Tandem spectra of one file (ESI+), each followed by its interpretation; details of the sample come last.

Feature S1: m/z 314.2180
103.0757 100 C5H11O2+
89.0602 63 C4H9O2+
102.0917 48
297.1904 44 C13H29O7+ loss of NH3
133.0859 42 C6H13O3+
149.0597 42 C9H9O2+
212.1642 30 C12H22NO2+
147.1015 27 C7H15O3+
153.0546 27 C8H9O3+
193.1384 25
Interpretation: Composition C13H32NO7+; not identified further. Estimated probability 1.00. Observed at 2.0 min.

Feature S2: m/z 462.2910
89.0602 100 C4H9O2+
133.0860 83 C6H13O3+
169.0495 45 C8H9O4+
445.2648 26 C19H41O11+ loss of NH3
101.0601 20 C5H9O2+
145.0858 20 C7H13O3+
177.1121 17 C8H17O4+
211.0962 12 C11H15O4+
193.0858 11 C11H13O3+
87.0446 11 C4H7O2+
Interpretation: C19H44NO11+; most likely C19H40O11 as [M+NH4]+. No structure assigned. Likely class: Glycerolipids. Estimated probability 0.98. Observed at 2.1 min.

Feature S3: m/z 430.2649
103.0393 100 C4H7O3+
89.0602 71 C4H9O2+
133.0860 65 C6H13O3+
385.2065 48 C16H33O10+ loss of C2H7N
87.0446 30 C4H7O2+
177.1120 25 C8H17O4+
430.2649 18 C18H40NO10+ (precursor)
131.0703 16 C6H11O3+
147.0652 15 C6H11O4+
386.2101 12
Interpretation: C18H40NO10+; most likely C18H36O10 as [M+NH4]+. No structure assigned. Estimated probability 0.93. Observed at 2.1 min.
Ranked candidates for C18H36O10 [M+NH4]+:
- CCOC(=O)COCCOCCOCCOCCOCCOCCOCCO: 0.35
- COC(=O)CCOCCOCCOCCOCCOCCOCCOCCO: 0.13
- none of these: 0.52

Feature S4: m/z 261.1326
123.0806 100
95.0860 74 C7H11+
151.0753 45 C9H11O2+
243.1224 43 C12H19O5+ loss of H2O
159.1015 34 C8H15O3+
141.0909 33 C8H13O2+
187.0965 25 C9H15O4+ loss of C3H6O2
261.1327 23 C12H21O6+ (precursor)
81.0705 22 C6H9+
169.0859 17 C9H13O3+ loss of C3H8O3
Interpretation: Best ion formula, uncertain: C12H21O6+. Estimated probability 0.63. Observed at 2.1 min.

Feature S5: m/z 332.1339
149.0233 100 C8H5O3+
223.0599 65 C11H11O5+
297.0966 42 C14H17O7+ loss of H2O + NH3
167.0702 13 C9H11O3+
137.0597 11 C8H9O2+
150.0266 10
224.0633 10
75.0447 10 C3H7O2+
298.0999 9
205.0496 4 C11H9O4+
Interpretation: Composition C14H22NO8+; not identified further. Estimated probability 1.00. Observed at 1.9 min.

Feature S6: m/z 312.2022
151.0390 100 C8H7O3+
87.0446 73 C4H7O2+
89.0602 55 C4H9O2+
133.0860 44 C6H13O3+
312.2027 29 C13H30NO7+ (precursor)
209.1173 28 C12H17O3+
131.0704 24 C6H11O3+
211.0755 23
123.0807 19
99.0445 19 C5H7O2+
Interpretation: C13H30NO7+; most likely C13H26O7 as [M+NH4]+. No structure assigned. Estimated probability 0.94. Observed at 2.1 min.
Ranked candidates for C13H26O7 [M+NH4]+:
- COCCOCCOCCOCCOCCC(=O)OC: 0.22
- OCCOCCOCCOCCOCCOCC1CO1: 0.04
- none of these: 0.74

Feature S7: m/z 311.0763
149.0233 100 C8H5O3+
97.0288 77 C5H5O2+
293.1130 64
121.0398 45
127.0390 32 C6H7O3+
85.0289 29 C4H5O2+
109.0299 25
145.0495 14 C6H9O4+
294.1170 13
89.0602 12 C4H9O2+
Interpretation: Composition C14H15O8+; not identified further. Estimated probability 0.99. Observed at 1.5 min.

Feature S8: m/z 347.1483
175.0753 100 C11H11O2+
167.0703 91 C9H11O3+
181.0858 86 C10H13O3+
147.0441 35 C9H7O2+
301.1064 27 C17H17O5+ loss of C2H6O
149.0598 25 C9H9O2+
137.0598 22 C8H9O2+
153.0546 20 C8H9O3+
107.0495 20 C7H7O+
121.0651 19 C8H9O+
Interpretation: Composition C19H23O6+; not identified further. Estimated probability 1.00. Observed at 2.1 min.

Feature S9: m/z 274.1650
160.0603 100 C6H10NO4+
114.0552 94 C5H8NO2+
142.0498 69 C6H8NO3+
88.0398 64 C3H6NO2+
106.0502 46 C3H8NO3+
258.1377 45
212.1279 45 C11H18NO3+ loss of C2H6O2
194.1174 36 C11H16NO2+ loss of C2H8O3
125.0962 23
87.0446 18 C4H7O2+
Interpretation: Composition C13H24NO5+; not identified further. Likely class: Carboxylic acids and derivatives. Estimated probability 0.99. Observed at 2.1 min.

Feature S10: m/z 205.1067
123.0806 100
151.0753 56 C9H11O2+ loss of 3 H2O
184.0171 46
169.0859 33 C9H13O3+ loss of 2 H2O
187.0965 27 C9H15O4+ loss of H2O
95.0860 23 C7H11+
193.0224 20
149.0961 18
141.0910 15 C8H13O2+ loss of CH2O2 + H2O
81.0705 14 C6H9+
Interpretation: C9H17O5+; most likely C9H16O5 as [M+H]+. No structure assigned. Estimated probability 0.97. Observed at 1.6 min.

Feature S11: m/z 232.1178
175.0965 100 C8H15O4+ loss of C2H3NO
168.1018 91 C9H14NO2+ loss of CH2O2 + H2O
186.1125 65 C9H16NO3+ loss of CH2O2
214.1073 60 C10H16NO4+ loss of H2O
195.1131 45
83.0861 42 C6H11+
157.0860 36 C8H13O3+ loss of C2H5NO2
111.0807 32 C7H11O+
213.1238 28
118.0501 27
Interpretation: [M+H]+ of C10H17NO5. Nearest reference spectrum Suberyl glycine, O=C(O)CCCCCCC(O)=NCC(=O)O; the fit is partial, so an isomer is as likely. Observed at 1.8 min.

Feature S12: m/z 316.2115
102.0917 100 C5H12NO+
316.2115 48 C16H30NO5+ (precursor)
123.1169 22 C9H15+
103.0949 7
81.0704 6 C6H9+
115.0391 4 C5H7O3+
Interpretation: C16H30NO5+; most likely C16H29NO5 as [M+H]+. No structure assigned. Likely class: Fatty Acyls. Estimated probability 0.92. Observed at 1.8 min.
Ranked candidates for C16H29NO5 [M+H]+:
- COC(=O)CCC(=O)OCCN1C(C)(C)CC(O)CC1(C)C: 0.11
- CC1(C)CC(OC(=O)CCCC(=O)O)CC(C)(C)N1CCO (in silico): 0.03
- COC(=O)CCC(=O)OC1CC(C)(C)N(CCO)C(C)(C)C1 (in silico): 0.03
- none of these: 0.83

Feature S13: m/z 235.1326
199.1116 100 C14H15O+ loss of 2 H2O
217.1222 39 C14H17O2+ loss of H2O
171.1167 20 C13H15+ loss of CH2O2 + H2O
200.1153 19
181.1037 18
109.0663 18
177.0907 18 C11H13O2+ loss of C3H6O
173.0985 17
219.1050 17
159.0826 17
Interpretation: C14H19O3+; most likely C14H18O3 as [M+H]+. No structure assigned. Estimated probability 0.96. Observed at 2.2 min.

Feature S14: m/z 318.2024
200.1029 100 C8H14N3O3+
116.0708 62 C5H10NO2+
85.0402 30 C3H5N2O+
318.2020 23 C14H28N3O5+ (precursor)
159.0763 22 C6H11N2O3+
261.1306 20
300.1913 19 C14H26N3O4+ loss of H2O
182.0923 17
113.0711 14 C5H9N2O+
137.0708 13 C7H9N2O+
Interpretation: Best ion formula, uncertain: C14H28N3O5+. Estimated probability 0.61. Observed at 1.7 min.

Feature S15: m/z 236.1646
236.1643 100 C14H22NO2+ (precursor)
91.0547 70 C7H7+
144.1018 22 C7H14NO2+ loss of C7H8
190.1225 20 C12H16NO+ loss of C2H6O
192.0652 8
95.0497 8 C6H7O+
101.0602 8 C5H9O2+
92.0579 6
109.0650 5 C7H9O+
146.0598 5
Interpretation: Composition C14H22NO2+; not identified further. Estimated probability 0.99. Observed at 1.5 min.

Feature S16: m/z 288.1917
271.1649 100 C13H23N2O4+ loss of NH3
225.1596 94 C12H21N2O2+ loss of CH5NO2
113.0712 35 C5H9N2O+
272.1691 21
253.1545 21 C13H21N2O3+ loss of H2O + NH3
140.1070 21 C8H14NO+
135.0441 19 C8H7O2+
123.0443 18 C7H7O2+
226.1631 16
139.0390 15 C7H7O3+
Interpretation: C13H26N3O4+; most likely C13H25N3O4 as [M+H]+. No structure assigned. Likely class: Carboxylic acids and derivatives. Estimated probability 0.84. Observed at 1.7 min.
Ranked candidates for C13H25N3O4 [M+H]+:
- Citrulline-C7:0, CCCCCCC(=O)NC(CCCNC(N)=O)C(=O)O (in silico): 0.10
- none of these: 0.90

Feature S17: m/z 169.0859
123.0805 100
95.0859 56 C7H11+ loss of C2H2O3
169.0858 31 C9H13O3+ (precursor)
151.0752 26 C9H11O2+ loss of H2O
125.0597 19 C7H9O2+ loss of C2H4O
81.0704 18 C6H9+ loss of C3H4O3
79.0548 17 C6H7+ loss of C3H6O3
105.0702 15 C8H9+ loss of CH2O2 + H2O
97.0652 13 C6H9O+ loss of C3H4O2
124.0839 11
Interpretation: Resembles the [M+H]+ spectrum of Terrein (CCCC1CC(=O)C(=O)C1=O, m/z 155.0703); the precursor differs by +CH2. That gives C9H12O3 ([M+H]+). The link is tentative. Observed at 1.9 min.

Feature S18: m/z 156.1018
83.0861 100 C6H11+ loss of C2H3NO2
111.0807 97 C7H11O+ loss of CH3NO
139.0753 58 C8H11O2+ loss of NH3
128.1070 39 C7H14NO+ loss of CO
93.0703 30 C7H9+ loss of CH5NO2
110.0967 29 C7H12N+ loss of CH2O2
156.1018 28 C8H14NO2+ (precursor)
95.0859 23 C7H11+ loss of CH3NO2
86.0969 21 C5H12N+ loss of C3H2O2
97.0652 17 C6H9O+ loss of C2H5NO
Interpretation: Composition C8H14NO2+; not identified further. Estimated probability 1.00. Observed at 1.6 min.

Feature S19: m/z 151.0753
123.0806 100
105.0702 20 C8H9+ loss of CH2O2
95.0496 19 C6H7O+ loss of C3H4O
95.0860 17 C7H11+ loss of C2O2
151.0754 12 C9H11O2+ (precursor)
124.0839 10
93.0704 9 C7H9+ loss of C2H2O2
107.0858 8 C8H11+ loss of CO2
109.0650 7 C7H9O+ loss of C2H2O
79.0548 7 C6H7+ loss of C3H4O2
Interpretation: Composition C9H11O2+; not identified further. Estimated probability 1.00. Observed at 1.6 min.

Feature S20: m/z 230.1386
111.0807 100 C7H11O+
139.0753 96 C8H11O2+ loss of C3H9NO2
156.1019 80 C8H14NO2+ loss of C3H6O2
135.0804 65 C9H11O+ loss of C2H9NO3
83.0861 56 C6H11+
195.1014 55 C11H15O3+ loss of H2O + NH3
95.0860 45 C7H11+
213.1152 42
174.1124 42 C8H16NO3+ loss of C3H4O
175.0966 37 C8H15O4+ loss of C3H5N
Interpretation: Composition C11H20NO4+; not identified further. Estimated probability 0.99. Observed at 1.7 min.

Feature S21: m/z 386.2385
103.0393 100 C4H7O3+
133.0860 71 C6H13O3+
89.0602 71 C4H9O2+
341.1802 69 C14H29O9+ loss of C2H7N
87.0446 30 C4H7O2+
177.1120 19 C8H17O4+
147.0651 18 C6H11O4+
386.2382 17 C16H36NO9+ (precursor)
131.0704 16 C6H11O3+
342.1837 15
Interpretation: C16H36NO9+; most likely C16H32O9 as [M+NH4]+. No structure assigned. Estimated probability 0.97. Observed at 1.9 min.
Ranked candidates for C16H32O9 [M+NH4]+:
- CCOC(=O)COCCOCCOCCOCCOCCOCCO: 0.14
- none of these: 0.86

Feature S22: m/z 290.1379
168.1018 100 C9H14NO2+
290.1383 72 C16H20NO4+ (precursor)
105.0338 16 C7H5O+
169.1052 12
139.0389 10
156.1019 9
82.0656 7 C5H8N+
150.0912 6 C9H12NO+
123.0442 6
256.1176 5
Interpretation: C16H19NO4, [M+H]+: Benzoylecgonine or an isomer (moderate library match). c1ccccc1C(=O)OC1CC2CCC(C1C(=O)O)N2C. (Benzene and substituted derivatives). Observed at 2.2 min.

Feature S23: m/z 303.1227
137.0596 100 C8H9O2+
138.0629 11
Interpretation: C17H19O5+; most likely C17H18O5 as [M+H]+. No structure assigned. Estimated probability 0.98. Observed at 1.8 min.

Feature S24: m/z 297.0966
149.0232 100 C8H5O3+
297.0966 20 C14H17O7+ (precursor)
150.0266 11
223.0599 10 C11H11O5+ loss of C3H6O2
205.0494 9 C11H9O4+ loss of C3H8O3
194.0573 6
75.0447 4 C3H7O2+
Interpretation: Composition C14H17O7+; not identified further. Likely class: Benzene and substituted derivatives. Estimated probability 0.99. Observed at 1.9 min.

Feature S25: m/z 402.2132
202.1073 100 C9H16NO4+
402.2121 47 C19H32NO8+ (precursor)
123.1170 25 C9H15+
145.0494 18 C6H9O4+
203.1106 11
81.0704 6 C6H9+
162.0760 6 C6H12NO4+
84.0813 4 C5H10N+
228.1227 4 C11H18NO4+
Interpretation: C19H32NO8+; most likely C19H31NO8 as [M+H]+. No structure assigned. Likely class: Carboxylic acids and derivatives. Estimated probability 0.97. Observed at 1.8 min.
Ranked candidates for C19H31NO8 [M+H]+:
- CC1(C)CC(OC(=O)CCC(=O)O)CC(C)(C)N1CCOC(=O)CCC(=O)O (in silico): 0.22
- none of these: 0.78

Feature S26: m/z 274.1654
111.0807 100 C7H11O+
130.0500 68 C5H8NO3+
147.0763 50
129.0675 44
257.1494 35
84.0449 25 C4H6NO+
101.0714 20
128.1071 19 C7H14NO+
98.0605 17 C5H8NO+
228.1593 16 C12H22NO3+ loss of CH2O2
Interpretation: C13H24NO5+; most likely C13H23NO5 as [M+H]+. No structure assigned. Estimated probability 0.90. Observed at 1.5 min.

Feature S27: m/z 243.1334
86.0970 100 C5H12N+
132.1020 82 C6H14NO2+
84.0450 66 C4H6NO+
197.1287 64 C10H17N2O2+ loss of CH2O2
207.1379 23
149.0961 19 C10H13O+ loss of CH6N2O3
243.1338 16 C11H19N2O4+ (precursor)
167.1066 14 C10H15O2+ loss of CH4N2O2
99.0445 13 C5H7O2+
107.0859 12 C8H11+
Interpretation: C11H19N2O4+; most likely C11H18N2O4 as [M+H]+. No structure assigned. Likely class: Carboxylic acids and derivatives. Estimated probability 0.92. Observed at 2.0 min.
Ranked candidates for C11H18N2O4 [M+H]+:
- Pyroglutamylleucine, CC(C)CC(NC(=O)C1CCC(=O)N1)C(=O)O: 0.13
- CC(C)CC1NC(=O)C(CCC(=O)O)NC1=O: 0.03
- none of these: 0.84

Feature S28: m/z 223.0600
149.0233 100 C8H5O3+ loss of C3H6O2
150.0266 11
207.0650 11
223.0600 9 C11H11O5+ (precursor)
Interpretation: Composition C11H11O5+; not identified further. Estimated probability 1.00. Observed at 1.9 min.

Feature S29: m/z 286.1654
172.0603 100 C7H10NO4+
144.0654 14 C6H10NO3+
240.1591 12 C13H22NO3+ loss of CH2O2
173.0640 10
167.0702 9 C9H11O3+
286.1676 8 C14H24NO5+ (precursor)
99.0444 6 C5H7O2+
195.1012 5 C11H15O3+ loss of C3H9NO2
253.1071 5
125.0598 4 C7H9O2+
Interpretation: C14H24NO5+; most likely C14H23NO5 as [M+H]+. No structure assigned. Estimated probability 0.91. Observed at 2.1 min.

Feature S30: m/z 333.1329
167.0702 100 C9H11O3+
137.0597 85 C8H9O2+
149.0233 27 C8H5O3+
168.0736 12
223.0595 12 C11H11O5+
288.0989 10 C16H16O5+•
138.0630 9
201.1117 8 C10H17O4+
150.0267 8
297.0966 7
Interpretation: Composition C18H21O6+; not identified further. Estimated probability 1.00. Observed at 1.9 min.

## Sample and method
Source given for the study: environmental samples
Instrument: Q-Exactive
Preparation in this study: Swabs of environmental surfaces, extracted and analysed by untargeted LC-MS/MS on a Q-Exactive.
Material: environmental swab
Setting: human habitat
Data set: MS Human Habitat Group 2
